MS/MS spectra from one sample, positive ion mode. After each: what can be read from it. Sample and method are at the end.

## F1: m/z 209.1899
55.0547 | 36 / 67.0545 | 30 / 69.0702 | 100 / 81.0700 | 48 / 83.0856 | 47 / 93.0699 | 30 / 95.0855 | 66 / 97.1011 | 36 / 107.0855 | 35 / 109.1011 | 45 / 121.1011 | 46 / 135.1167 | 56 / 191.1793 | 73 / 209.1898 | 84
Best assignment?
The ion is C14H25O+. It comes off at 421 s.
Assigned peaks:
- 55.0547 = C4H7+
- 67.0545 = C5H7+
- 69.0702 = C5H9+
- 81.0700 = C6H9+
- 83.0856 = C6H11+
- 93.0699 = C7H9+
- 95.0855 = C7H11+
- 97.1011 = C7H13+
- 107.0855 = C8H11+
- 109.1011 = C8H13+
- 135.1167 = C10H15+ (loss of C4H10O)
- 191.1793 = C14H23+ (loss of H2O)
- 209.1898 = C14H25O+ (precursor)

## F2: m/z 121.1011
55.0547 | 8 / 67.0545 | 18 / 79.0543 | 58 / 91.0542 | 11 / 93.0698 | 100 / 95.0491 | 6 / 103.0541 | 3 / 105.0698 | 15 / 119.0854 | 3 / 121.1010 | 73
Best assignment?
The ion is C9H13+. It comes off at 421 s.
Assigned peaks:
- 55.0547 = C4H7+ (loss of C5H6)
- 67.0545 = C5H7+ (loss of C4H6)
- 79.0543 = C6H7+ (loss of C3H6)
- 91.0542 = C7H7+ (loss of C2H6)
- 93.0698 = C7H9+ (loss of C2H4)
- 105.0698 = C8H9+ (loss of CH4)

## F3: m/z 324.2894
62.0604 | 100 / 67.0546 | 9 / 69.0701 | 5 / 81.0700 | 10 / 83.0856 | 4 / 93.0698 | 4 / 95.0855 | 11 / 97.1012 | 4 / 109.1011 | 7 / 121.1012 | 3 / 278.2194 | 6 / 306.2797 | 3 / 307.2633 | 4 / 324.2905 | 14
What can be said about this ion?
Lipid NAE 18:2 (C20H37NO2, [M+H]+); chains and positions are not fixed. It comes off at 422 s.
Assigned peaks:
- 62.0604 = C2H8NO+
- 67.0546 = C5H7+
- 69.0701 = C5H9+
- 81.0700 = C6H9+
- 83.0856 = C6H11+
- 95.0855 = C7H11+
- 109.1011 = C8H13+
- 324.2905 = C20H38NO2+ (precursor)

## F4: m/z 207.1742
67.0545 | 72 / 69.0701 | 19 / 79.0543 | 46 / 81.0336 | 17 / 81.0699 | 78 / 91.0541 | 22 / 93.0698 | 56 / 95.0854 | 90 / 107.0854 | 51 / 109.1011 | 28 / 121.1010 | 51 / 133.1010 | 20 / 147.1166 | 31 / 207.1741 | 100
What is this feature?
The ion is C14H23O+. It comes off at 429 s.
Assigned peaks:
- 67.0545 = C5H7+
- 69.0701 = C5H9+
- 79.0543 = C6H7+
- 81.0336 = C5H5O+
- 81.0699 = C6H9+
- 91.0541 = C7H7+
- 93.0698 = C7H9+
- 95.0854 = C7H11+
- 107.0854 = C8H11+
- 109.1011 = C8H13+ (loss of C6H10O)
- 147.1166 = C11H15+ (loss of C3H8O)
- 207.1741 = C14H23O+ (precursor)

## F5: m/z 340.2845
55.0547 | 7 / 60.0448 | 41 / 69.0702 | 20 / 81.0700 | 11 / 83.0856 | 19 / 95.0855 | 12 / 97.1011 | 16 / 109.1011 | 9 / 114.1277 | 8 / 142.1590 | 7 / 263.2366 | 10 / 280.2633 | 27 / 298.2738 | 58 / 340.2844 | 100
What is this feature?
Likely formula C20H37NO3 ([M+H]+, ion C20H38NO3+). Likely class: Fatty Acyls. It comes off at 433 s.
Assigned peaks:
- 55.0547 = C4H7+
- 60.0448 = C2H6NO+
- 69.0702 = C5H9+
- 81.0700 = C6H9+
- 83.0856 = C6H11+
- 95.0855 = C7H11+
- 97.1011 = C7H13+
- 109.1011 = C8H13+
- 114.1277 = C7H16N+
- 142.1590 = C9H20N+
- 263.2366 = C18H31O+ (loss of C2H7NO2)
- 280.2633 = C18H34NO+ (loss of C2H4O2)
- 298.2738 = C18H36NO2+ (loss of C2H2O)
- 340.2844 = C20H38NO3+ (precursor)

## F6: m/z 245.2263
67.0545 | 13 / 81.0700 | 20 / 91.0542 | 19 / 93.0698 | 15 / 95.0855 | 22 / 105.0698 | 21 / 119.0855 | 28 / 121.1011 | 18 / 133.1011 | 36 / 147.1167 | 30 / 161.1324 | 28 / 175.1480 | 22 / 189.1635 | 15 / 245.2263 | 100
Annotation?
The ion is C18H29+. It comes off at 434 s.
Assigned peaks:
- 67.0545 = C5H7+
- 81.0700 = C6H9+
- 91.0542 = C7H7+
- 93.0698 = C7H9+
- 95.0855 = C7H11+
- 105.0698 = C8H9+
- 119.0855 = C9H11+
- 147.1167 = C11H15+ (loss of C7H14)
- 161.1324 = C12H17+ (loss of C6H12)
- 175.1480 = C13H19+ (loss of C5H10)
- 189.1635 = C14H21+ (loss of C4H8)
- 245.2263 = C18H29+ (precursor)

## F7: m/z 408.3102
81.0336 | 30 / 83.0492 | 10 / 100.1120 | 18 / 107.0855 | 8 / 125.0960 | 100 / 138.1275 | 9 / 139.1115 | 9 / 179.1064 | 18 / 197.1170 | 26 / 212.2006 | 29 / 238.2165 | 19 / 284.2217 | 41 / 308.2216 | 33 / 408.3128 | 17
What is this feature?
The ion is C24H42NO4+. It comes off at 440 s.
Assigned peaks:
- 81.0336 = C5H5O+
- 83.0492 = C5H7O+
- 100.1120 = C6H14N+
- 107.0855 = C8H11+
- 125.0960 = C8H13O+
- 138.1275 = C9H16N+
- 139.1115 = C9H15O+
- 179.1064 = C11H15O2+
- 197.1170 = C11H17O3+
- 212.2006 = C13H26NO+
- 238.2165 = C15H28NO+
- 284.2217 = C16H30NO3+
- 308.2216 = C18H30NO3+
- 408.3128 = C24H42NO4+ (precursor)

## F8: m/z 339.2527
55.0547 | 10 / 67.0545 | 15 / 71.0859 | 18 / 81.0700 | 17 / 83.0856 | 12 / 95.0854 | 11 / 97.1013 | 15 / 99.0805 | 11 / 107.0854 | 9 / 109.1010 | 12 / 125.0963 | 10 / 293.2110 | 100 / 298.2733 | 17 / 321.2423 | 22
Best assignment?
Likely formula C20H34O4 ([M+H]+, ion C20H35O4+). It comes off at 441 s.
Assigned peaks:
- 55.0547 = C4H7+
- 67.0545 = C5H7+
- 71.0859 = C5H11+
- 81.0700 = C6H9+
- 83.0856 = C6H11+
- 95.0854 = C7H11+
- 97.1013 = C7H13+
- 99.0805 = C6H11O+
- 107.0854 = C8H11+
- 109.1010 = C8H13+
- 125.0963 = C8H13O+
- 293.2110 = C18H29O3+ (loss of C2H6O)
- 321.2423 = C20H33O3+ (loss of H2O)

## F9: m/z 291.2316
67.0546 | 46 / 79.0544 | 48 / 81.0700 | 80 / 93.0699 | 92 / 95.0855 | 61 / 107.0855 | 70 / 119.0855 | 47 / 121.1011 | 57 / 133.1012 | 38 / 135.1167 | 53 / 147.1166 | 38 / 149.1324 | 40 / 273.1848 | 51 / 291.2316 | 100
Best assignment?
The ion is C19H31O2+. It comes off at 445 s.
Assigned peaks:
- 67.0546 = C5H7+
- 79.0544 = C6H7+
- 81.0700 = C6H9+
- 93.0699 = C7H9+
- 95.0855 = C7H11+
- 107.0855 = C8H11+
- 119.0855 = C9H11+
- 135.1167 = C10H15+
- 147.1166 = C11H15+
- 149.1324 = C11H17+
- 291.2316 = C19H31O2+ (precursor)

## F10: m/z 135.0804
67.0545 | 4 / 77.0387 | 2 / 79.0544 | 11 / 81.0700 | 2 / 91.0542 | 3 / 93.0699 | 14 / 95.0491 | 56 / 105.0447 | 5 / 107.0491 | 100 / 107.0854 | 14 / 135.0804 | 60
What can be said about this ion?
The ion is C9H11O+. Likely class: Phenol ethers. It comes off at 447 s.
Assigned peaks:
- 67.0545 = C5H7+ (loss of C4H4O)
- 79.0544 = C6H7+ (loss of C3H4O)
- 93.0699 = C7H9+ (loss of C2H2O)
- 95.0491 = C6H7O+ (loss of C3H4)
- 107.0491 = C7H7O+ (loss of C2H4)
- 107.0854 = C8H11+ (loss of CO)
- 135.0804 = C9H11O+ (precursor)

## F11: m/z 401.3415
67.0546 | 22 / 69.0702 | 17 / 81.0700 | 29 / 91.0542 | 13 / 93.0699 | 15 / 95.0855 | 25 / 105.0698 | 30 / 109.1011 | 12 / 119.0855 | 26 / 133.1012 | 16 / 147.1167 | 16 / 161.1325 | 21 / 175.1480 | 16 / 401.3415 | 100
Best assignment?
The ion is C27H45O2+. It comes off at 451 s.
Assigned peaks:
- 67.0546 = C5H7+
- 69.0702 = C5H9+
- 81.0700 = C6H9+
- 91.0542 = C7H7+
- 93.0699 = C7H9+
- 95.0855 = C7H11+
- 105.0698 = C8H9+
- 109.1011 = C8H13+
- 119.0855 = C9H11+
- 147.1167 = C11H15+
- 161.1325 = C12H17+
- 175.1480 = C13H19+
- 401.3415 = C27H45O2+ (precursor)

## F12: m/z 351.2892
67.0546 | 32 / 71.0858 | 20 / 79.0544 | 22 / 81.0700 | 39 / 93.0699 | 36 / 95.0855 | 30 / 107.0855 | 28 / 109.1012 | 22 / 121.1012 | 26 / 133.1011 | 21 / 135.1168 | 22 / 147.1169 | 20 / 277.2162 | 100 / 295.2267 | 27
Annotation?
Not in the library, but it fragments like FA 18:3;O offset by +56.0626 = +C4H8. That gives C22H38O3 ([M+H]+). Likely change: C4H8 more (longer chain). Treat the relationship as a lead only. It comes off at 457 s.
Assigned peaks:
- 67.0546 = C5H7+
- 71.0858 = C5H11+
- 79.0544 = C6H7+
- 81.0700 = C6H9+
- 93.0699 = C7H9+
- 95.0855 = C7H11+
- 107.0855 = C8H11+
- 109.1012 = C8H13+
- 135.1168 = C10H15+
- 147.1169 = C11H15+
- 277.2162 = C18H29O2+ (loss of C4H10O)

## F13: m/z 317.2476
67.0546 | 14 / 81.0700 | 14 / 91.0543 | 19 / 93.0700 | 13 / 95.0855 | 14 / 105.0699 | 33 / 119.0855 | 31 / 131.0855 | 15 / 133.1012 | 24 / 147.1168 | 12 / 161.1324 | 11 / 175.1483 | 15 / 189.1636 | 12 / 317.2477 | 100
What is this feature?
The ion is C21H33O2+. It comes off at 459 s.
Assigned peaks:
- 67.0546 = C5H7+
- 81.0700 = C6H9+
- 91.0543 = C7H7+
- 93.0700 = C7H9+
- 95.0855 = C7H11+
- 105.0699 = C8H9+
- 119.0855 = C9H11+
- 131.0855 = C10H11+
- 147.1168 = C11H15+
- 161.1324 = C12H17+
- 175.1483 = C13H19+
- 189.1636 = C14H21+
- 317.2477 = C21H33O2+ (precursor)

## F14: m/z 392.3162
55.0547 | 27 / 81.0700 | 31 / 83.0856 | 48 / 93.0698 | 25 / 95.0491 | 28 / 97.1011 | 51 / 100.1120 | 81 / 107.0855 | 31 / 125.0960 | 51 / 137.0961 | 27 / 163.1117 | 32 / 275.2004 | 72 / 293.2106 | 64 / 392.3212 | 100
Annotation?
Ion formula probably C24H42NO3+. Another ion of the same compound would help confirm this. It comes off at 461 s.
Assigned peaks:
- 55.0547 = C4H7+
- 81.0700 = C6H9+
- 83.0856 = C6H11+
- 93.0698 = C7H9+
- 95.0491 = C6H7O+
- 97.1011 = C7H13+
- 100.1120 = C6H14N+
- 107.0855 = C8H11+
- 125.0960 = C8H13O+
- 137.0961 = C9H13O+
- 163.1117 = C11H15O+
- 275.2004 = C18H27O2+
- 293.2106 = C18H29O3+ (loss of C6H13N)

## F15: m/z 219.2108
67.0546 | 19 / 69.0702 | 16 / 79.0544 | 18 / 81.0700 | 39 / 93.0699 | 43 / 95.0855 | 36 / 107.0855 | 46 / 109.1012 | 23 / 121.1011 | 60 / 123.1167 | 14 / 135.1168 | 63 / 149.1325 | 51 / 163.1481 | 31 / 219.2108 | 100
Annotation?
The ion is C16H27+. It comes off at 464 s.
Assigned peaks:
- 67.0546 = C5H7+
- 69.0702 = C5H9+
- 79.0544 = C6H7+
- 81.0700 = C6H9+
- 93.0699 = C7H9+
- 95.0855 = C7H11+
- 107.0855 = C8H11+
- 109.1012 = C8H13+
- 123.1167 = C9H15+ (loss of C7H12)
- 135.1168 = C10H15+ (loss of C6H12)
- 149.1325 = C11H17+ (loss of C5H10)
- 163.1481 = C12H19+ (loss of C4H8)
- 219.2108 = C16H27+ (precursor)

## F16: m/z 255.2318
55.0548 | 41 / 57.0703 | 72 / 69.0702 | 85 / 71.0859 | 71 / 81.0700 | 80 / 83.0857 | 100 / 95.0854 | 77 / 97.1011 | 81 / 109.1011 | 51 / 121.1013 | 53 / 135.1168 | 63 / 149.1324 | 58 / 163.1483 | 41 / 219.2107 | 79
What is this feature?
The ion is C16H31O2+. Likely class: Fatty Acyls. It comes off at 465 s.
Assigned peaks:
- 55.0548 = C4H7+
- 57.0703 = C4H9+
- 69.0702 = C5H9+
- 71.0859 = C5H11+
- 81.0700 = C6H9+
- 83.0857 = C6H11+
- 95.0854 = C7H11+
- 97.1011 = C7H13+
- 109.1011 = C8H13+
- 135.1168 = C10H15+
- 219.2107 = C16H27+ (loss of 2 H2O)

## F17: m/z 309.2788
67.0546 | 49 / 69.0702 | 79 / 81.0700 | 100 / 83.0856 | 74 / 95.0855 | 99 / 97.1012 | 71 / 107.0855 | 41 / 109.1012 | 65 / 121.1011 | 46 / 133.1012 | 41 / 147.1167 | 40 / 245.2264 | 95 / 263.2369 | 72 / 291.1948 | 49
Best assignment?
Likely formula C20H36O2 ([M+H]+, ion C20H37O2+). Likely class: Fatty Acyls. It comes off at 476 s.
Assigned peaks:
- 67.0546 = C5H7+
- 69.0702 = C5H9+
- 81.0700 = C6H9+
- 83.0856 = C6H11+
- 95.0855 = C7H11+
- 97.1012 = C7H13+
- 107.0855 = C8H11+
- 109.1012 = C8H13+
- 147.1167 = C11H15+
- 245.2264 = C18H29+ (loss of C2H8O2)
- 263.2369 = C18H31O+ (loss of C2H6O)

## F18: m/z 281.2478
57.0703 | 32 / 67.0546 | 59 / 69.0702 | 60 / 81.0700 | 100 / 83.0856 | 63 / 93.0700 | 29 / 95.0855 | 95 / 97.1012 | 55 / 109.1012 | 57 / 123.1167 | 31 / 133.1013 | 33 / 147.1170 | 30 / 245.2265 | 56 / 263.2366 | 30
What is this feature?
The ion is C18H33O2+. Likely class: Fatty Acyls. It comes off at 477 s.
Assigned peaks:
- 57.0703 = C4H9+
- 67.0546 = C5H7+
- 69.0702 = C5H9+
- 81.0700 = C6H9+
- 83.0856 = C6H11+
- 93.0700 = C7H9+
- 95.0855 = C7H11+
- 97.1012 = C7H13+
- 109.1012 = C8H13+
- 123.1167 = C9H15+
- 147.1170 = C11H15+
- 245.2265 = C18H29+ (loss of 2 H2O)
- 263.2366 = C18H31O+ (loss of H2O)

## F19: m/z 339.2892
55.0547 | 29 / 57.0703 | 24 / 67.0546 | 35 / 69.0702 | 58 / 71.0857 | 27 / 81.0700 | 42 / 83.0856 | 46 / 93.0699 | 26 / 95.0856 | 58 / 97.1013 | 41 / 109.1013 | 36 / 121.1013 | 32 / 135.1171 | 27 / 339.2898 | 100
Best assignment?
Likely formula C21H40O4 ([M+H-H2O]+, ion C21H39O3+). It comes off at 479 s.
Assigned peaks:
- 55.0547 = C4H7+
- 57.0703 = C4H9+
- 67.0546 = C5H7+
- 69.0702 = C5H9+
- 71.0857 = C5H11+
- 81.0700 = C6H9+
- 83.0856 = C6H11+
- 93.0699 = C7H9+
- 95.0856 = C7H11+
- 97.1013 = C7H13+
- 109.1013 = C8H13+
- 135.1171 = C10H15+
- 339.2898 = C21H39O3+ (precursor)

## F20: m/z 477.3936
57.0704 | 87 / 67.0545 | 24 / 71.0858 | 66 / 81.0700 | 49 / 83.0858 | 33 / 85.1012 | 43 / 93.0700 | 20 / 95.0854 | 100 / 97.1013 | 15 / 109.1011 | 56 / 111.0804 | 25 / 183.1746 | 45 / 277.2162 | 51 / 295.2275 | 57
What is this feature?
The ion is C30H53O4+. It comes off at 486 s.
Assigned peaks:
- 57.0704 = C4H9+
- 67.0545 = C5H7+
- 71.0858 = C5H11+
- 81.0700 = C6H9+
- 83.0858 = C6H11+
- 85.1012 = C6H13+
- 93.0700 = C7H9+
- 95.0854 = C7H11+
- 97.1013 = C7H13+
- 109.1011 = C8H13+
- 111.0804 = C7H11O+
- 183.1746 = C12H23O+
- 277.2162 = C18H29O2+
- 295.2275 = C18H31O3+

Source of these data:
Source given for the study: environmental samples
Acquired on: Q Exactive
Method: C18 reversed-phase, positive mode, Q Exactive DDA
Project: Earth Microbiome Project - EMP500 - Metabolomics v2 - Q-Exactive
